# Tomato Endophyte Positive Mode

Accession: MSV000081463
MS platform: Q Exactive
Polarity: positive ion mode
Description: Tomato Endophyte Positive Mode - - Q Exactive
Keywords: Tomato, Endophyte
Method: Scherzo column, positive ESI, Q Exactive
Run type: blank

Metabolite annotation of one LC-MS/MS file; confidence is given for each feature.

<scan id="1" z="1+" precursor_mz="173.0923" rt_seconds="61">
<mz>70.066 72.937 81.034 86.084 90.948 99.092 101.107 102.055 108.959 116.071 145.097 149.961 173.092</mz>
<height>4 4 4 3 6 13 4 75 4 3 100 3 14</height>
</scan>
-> Ion C7H13N2O3+, likely [M+H]+ of C7H12N2O3; structure open. Likely class: Carboxylic acids and derivatives.
Possible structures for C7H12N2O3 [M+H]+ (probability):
1,4-dimethyl-5-oxopiperazine-2-carboxylic acid, CN1CC(C(=O)O)N(C)CC1=O, p=7%
2-(4-methyl-2-oxopiperazin-1-yl)acetic acid, CN1CCN(CC(=O)O)C(=O)C1, p=6%
2-(4-methyl-3-oxopiperazin-1-yl)acetic acid, CN1CCN(CC(=O)O)CC1=O, p=4%
none of these, p=83%

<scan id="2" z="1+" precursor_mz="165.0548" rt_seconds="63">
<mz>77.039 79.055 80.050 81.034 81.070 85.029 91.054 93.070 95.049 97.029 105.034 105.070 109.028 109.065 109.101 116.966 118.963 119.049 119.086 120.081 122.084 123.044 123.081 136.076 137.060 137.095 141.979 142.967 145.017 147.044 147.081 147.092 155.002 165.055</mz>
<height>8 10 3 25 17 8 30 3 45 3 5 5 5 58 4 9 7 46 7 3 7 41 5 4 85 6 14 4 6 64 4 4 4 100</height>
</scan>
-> Fragments: 147.044 C9H7O2+, 137.060 C8H9O2+, 109.065 C7H9O+. Ion formula C9H9O3+; adduct and structure open.

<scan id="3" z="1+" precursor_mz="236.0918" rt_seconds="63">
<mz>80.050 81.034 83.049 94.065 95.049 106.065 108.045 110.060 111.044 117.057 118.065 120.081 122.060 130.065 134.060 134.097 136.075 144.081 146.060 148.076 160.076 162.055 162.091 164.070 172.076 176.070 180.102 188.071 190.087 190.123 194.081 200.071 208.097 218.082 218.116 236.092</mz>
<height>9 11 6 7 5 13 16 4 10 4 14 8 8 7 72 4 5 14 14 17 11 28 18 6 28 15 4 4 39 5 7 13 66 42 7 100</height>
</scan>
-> Main product ions: 218.082 C12H12NO3+, 208.097 C11H14NO3+, 190.087 C11H12NO2+, 134.060 C8H8NO+. Ion formula C12H14NO4+; adduct and structure open.

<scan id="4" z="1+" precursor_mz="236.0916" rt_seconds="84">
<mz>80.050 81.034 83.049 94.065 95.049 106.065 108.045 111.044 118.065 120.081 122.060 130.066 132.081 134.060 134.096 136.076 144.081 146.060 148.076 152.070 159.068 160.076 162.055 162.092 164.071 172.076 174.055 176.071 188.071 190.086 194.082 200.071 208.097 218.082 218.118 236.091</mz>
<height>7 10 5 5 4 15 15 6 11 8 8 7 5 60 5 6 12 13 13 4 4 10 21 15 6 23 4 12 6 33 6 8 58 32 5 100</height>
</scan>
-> Fragment formulas: 208.097 C11H14NO3+, 190.086 C11H12NO2+, 134.060 C8H8NO+. Ion formula C12H14NO4+; adduct and structure open.

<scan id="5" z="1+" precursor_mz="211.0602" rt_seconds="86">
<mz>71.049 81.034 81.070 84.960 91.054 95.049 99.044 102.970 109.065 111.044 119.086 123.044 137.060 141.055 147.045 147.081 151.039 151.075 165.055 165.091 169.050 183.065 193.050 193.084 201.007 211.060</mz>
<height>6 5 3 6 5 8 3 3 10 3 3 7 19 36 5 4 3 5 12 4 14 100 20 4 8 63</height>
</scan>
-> Peaks explained: 183.065 C9H11O4+, 141.055 C7H9O3+. Ion formula C10H11O5+; adduct and structure open.

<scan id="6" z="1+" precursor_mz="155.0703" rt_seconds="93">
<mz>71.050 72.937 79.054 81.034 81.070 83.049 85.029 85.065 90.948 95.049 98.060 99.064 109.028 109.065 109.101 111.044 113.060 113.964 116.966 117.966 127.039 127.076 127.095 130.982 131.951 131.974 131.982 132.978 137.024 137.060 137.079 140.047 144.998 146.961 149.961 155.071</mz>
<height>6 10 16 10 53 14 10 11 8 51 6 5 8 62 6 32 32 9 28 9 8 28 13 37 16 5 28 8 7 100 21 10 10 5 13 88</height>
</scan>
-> Peaks explained: 137.060 C8H9O2+, 113.060 C6H9O2+, 111.044 C6H7O2+, 109.065 C7H9O+, 95.049 C6H7O+, 81.070 C6H9+. Ion formula C8H11O3+; adduct and structure open.

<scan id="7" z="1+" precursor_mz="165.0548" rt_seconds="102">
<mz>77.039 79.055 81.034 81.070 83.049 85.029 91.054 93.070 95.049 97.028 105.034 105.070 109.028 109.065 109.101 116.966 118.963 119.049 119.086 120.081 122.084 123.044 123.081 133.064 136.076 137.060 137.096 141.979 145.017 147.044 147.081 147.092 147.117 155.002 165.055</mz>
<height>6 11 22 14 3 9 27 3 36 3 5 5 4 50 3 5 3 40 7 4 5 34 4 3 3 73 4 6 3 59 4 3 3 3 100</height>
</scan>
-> Fragment formulas: 147.044 C9H7O2+, 137.060 C8H9O2+, 123.044 C7H7O2+, 119.049 C8H7O+, 109.065 C7H9O+, 95.049 C6H7O+. Ion formula C9H9O3+; adduct and structure open.

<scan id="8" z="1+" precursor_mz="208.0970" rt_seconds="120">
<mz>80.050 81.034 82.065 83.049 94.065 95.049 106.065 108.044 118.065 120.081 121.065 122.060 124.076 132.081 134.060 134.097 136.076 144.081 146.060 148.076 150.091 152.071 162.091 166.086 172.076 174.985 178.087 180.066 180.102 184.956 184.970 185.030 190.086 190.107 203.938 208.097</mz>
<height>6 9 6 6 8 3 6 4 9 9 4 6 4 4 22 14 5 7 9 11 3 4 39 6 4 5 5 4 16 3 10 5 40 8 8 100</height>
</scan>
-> Fragments: 190.086 C11H12NO2+, 180.102 C10H14NO2+, 162.091 C10H12NO+, 134.060 C8H8NO+. Ion formula C11H14NO3+; adduct and structure open.

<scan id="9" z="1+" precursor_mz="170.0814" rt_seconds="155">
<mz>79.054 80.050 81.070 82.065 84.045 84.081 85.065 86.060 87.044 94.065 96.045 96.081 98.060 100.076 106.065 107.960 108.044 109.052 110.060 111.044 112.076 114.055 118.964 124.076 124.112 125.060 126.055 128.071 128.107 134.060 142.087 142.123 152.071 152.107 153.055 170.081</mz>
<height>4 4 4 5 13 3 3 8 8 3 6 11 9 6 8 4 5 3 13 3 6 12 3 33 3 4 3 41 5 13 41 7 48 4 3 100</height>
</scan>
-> Assigned ions: 152.071 C8H10NO2+, 142.087 C7H12NO2+, 128.071 C6H10NO2+. Ion formula C8H12NO3+; adduct and structure open.

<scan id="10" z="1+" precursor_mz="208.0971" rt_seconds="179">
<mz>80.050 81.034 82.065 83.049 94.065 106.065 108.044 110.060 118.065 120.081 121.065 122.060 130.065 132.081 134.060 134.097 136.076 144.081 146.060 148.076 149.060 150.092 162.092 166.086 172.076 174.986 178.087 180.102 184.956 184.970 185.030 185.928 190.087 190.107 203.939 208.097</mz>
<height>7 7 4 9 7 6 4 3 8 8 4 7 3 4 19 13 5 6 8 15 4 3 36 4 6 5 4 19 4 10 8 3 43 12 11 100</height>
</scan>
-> Peaks explained: 190.087 C11H12NO2+, 162.092 C10H12NO+. Ion formula C11H14NO3+; adduct and structure open.

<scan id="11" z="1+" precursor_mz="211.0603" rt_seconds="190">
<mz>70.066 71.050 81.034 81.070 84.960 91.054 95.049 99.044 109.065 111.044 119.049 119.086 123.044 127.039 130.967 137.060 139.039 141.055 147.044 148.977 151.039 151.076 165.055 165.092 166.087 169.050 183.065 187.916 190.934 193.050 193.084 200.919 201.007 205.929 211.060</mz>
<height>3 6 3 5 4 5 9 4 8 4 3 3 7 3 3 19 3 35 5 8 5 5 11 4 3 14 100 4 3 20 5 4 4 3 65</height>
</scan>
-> Peaks explained: 183.065 C9H11O4+, 141.055 C7H9O3+. Ion formula C10H11O5+; adduct and structure open.

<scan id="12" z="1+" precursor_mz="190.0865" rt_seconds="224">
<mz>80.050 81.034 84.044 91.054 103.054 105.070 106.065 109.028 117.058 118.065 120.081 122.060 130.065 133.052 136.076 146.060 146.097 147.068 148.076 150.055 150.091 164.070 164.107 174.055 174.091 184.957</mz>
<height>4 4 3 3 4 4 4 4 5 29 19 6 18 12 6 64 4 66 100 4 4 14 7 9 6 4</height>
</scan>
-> Fragments: 164.070 C9H10NO2+, 148.076 C9H10NO+, 146.060 C9H8NO+, 130.065 C9H8N+, 120.081 C8H10N+, 118.065 C8H8N+. Ion formula C11H12NO2+; adduct and structure open.

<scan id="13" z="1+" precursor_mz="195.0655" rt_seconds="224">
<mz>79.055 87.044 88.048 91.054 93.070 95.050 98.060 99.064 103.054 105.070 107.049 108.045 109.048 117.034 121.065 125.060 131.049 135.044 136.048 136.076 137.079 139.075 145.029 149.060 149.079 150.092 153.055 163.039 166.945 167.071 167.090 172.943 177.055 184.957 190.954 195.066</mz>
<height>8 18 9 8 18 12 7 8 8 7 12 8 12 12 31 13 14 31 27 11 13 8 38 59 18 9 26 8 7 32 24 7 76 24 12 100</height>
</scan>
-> Main product ions: 177.055 C10H9O3+, 167.071 C9H11O3+, 149.060 C9H9O2+, 145.029 C9H5O2+. Ion C10H11O4+, likely [M+H]+ of C10H10O4; structure open.
Possible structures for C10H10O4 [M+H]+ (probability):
2,7-dihydroxy-2,4-dimethyl-3(2H)-benzofuranone, Cc1ccc(O)c2c1C(=O)C(C)(O)O2, p=8%
3-[(4-hydroxy-3-methoxyphenyl)methylidene]oxiran-2-ol, COc1cc(C=C2OC2O)ccc1O, p=3%
none of these, p=89%

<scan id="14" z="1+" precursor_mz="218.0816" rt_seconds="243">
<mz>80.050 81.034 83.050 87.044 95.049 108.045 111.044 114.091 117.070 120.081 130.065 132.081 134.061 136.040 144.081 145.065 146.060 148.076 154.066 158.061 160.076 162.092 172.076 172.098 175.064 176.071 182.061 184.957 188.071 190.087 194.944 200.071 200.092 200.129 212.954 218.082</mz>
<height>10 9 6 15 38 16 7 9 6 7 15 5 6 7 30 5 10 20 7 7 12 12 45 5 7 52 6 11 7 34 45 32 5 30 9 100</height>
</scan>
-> Fragment formulas: 200.071 C12H10NO2+, 190.087 C11H12NO2+, 176.071 C10H10NO2+, 172.076 C11H10NO+, 144.081 C10H10N+, 95.049 C6H7O+. Ion formula C12H12NO3+; adduct and structure open.
Possible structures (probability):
O=Cc1ccc(CO)n1Cc1ccc(CO)o1 as [M+H-H2O]+, p=19%
7-hydroxy-4,4a,6,7-tetrahydrophenoxazin-3-one, O=C1C=CC2=NC3=C(CC(O)C=C3)OC2C1 as [M+H]+, p=3%
none of these, p=78%

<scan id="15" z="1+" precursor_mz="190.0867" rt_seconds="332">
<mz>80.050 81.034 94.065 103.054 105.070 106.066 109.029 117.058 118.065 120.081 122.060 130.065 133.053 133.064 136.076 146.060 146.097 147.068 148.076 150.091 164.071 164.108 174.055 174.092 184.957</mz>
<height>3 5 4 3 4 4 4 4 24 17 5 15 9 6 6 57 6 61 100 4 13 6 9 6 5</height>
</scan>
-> Assigned ions: 164.071 C9H10NO2+, 148.076 C9H10NO+, 146.060 C9H8NO+, 130.065 C9H8N+, 120.081 C8H10N+, 118.065 C8H8N+. Ion formula C11H12NO2+; adduct and structure open.

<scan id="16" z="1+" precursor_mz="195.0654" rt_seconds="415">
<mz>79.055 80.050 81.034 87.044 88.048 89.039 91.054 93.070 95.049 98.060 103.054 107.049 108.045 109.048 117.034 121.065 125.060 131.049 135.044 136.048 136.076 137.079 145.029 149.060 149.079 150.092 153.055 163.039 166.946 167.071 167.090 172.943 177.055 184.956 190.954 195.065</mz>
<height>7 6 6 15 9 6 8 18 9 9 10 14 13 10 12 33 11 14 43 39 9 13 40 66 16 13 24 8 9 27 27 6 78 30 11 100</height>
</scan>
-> Fragments: 177.055 C10H9O3+, 167.071 C9H11O3+, 149.060 C9H9O2+, 145.029 C9H5O2+, 135.044 C8H7O2+, 121.065 C8H9O+. Ion formula C10H11O4+; adduct and structure open.

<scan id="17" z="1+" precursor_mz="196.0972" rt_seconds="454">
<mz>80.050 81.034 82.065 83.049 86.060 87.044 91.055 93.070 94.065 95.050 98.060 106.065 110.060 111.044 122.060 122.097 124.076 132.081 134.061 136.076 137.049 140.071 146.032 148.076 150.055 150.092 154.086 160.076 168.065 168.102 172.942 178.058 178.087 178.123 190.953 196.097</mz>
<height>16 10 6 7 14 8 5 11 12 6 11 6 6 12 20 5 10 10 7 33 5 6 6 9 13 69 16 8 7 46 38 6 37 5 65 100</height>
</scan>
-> Fragments: 168.102 C9H14NO2+, 150.092 C9H12NO+. Ion formula C10H14NO3+; adduct and structure open.
Possible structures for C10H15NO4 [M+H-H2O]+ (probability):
4-[[5-(hydroxymethyl)furan-2-yl]methylamino]butanoic acid, O=C(O)CCCNCc1ccc(CO)o1, p=12%
none of these, p=88%

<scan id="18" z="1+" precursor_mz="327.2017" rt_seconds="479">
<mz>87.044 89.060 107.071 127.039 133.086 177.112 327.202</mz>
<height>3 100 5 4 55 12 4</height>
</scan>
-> Fragment formulas: 177.112 C8H17O4+, 133.086 C6H13O3+, 107.071 C4H11O3+, 89.060 C4H9O2+. Ion formula C14H31O8+; adduct and structure open. Likely class: Organooxygen compounds.
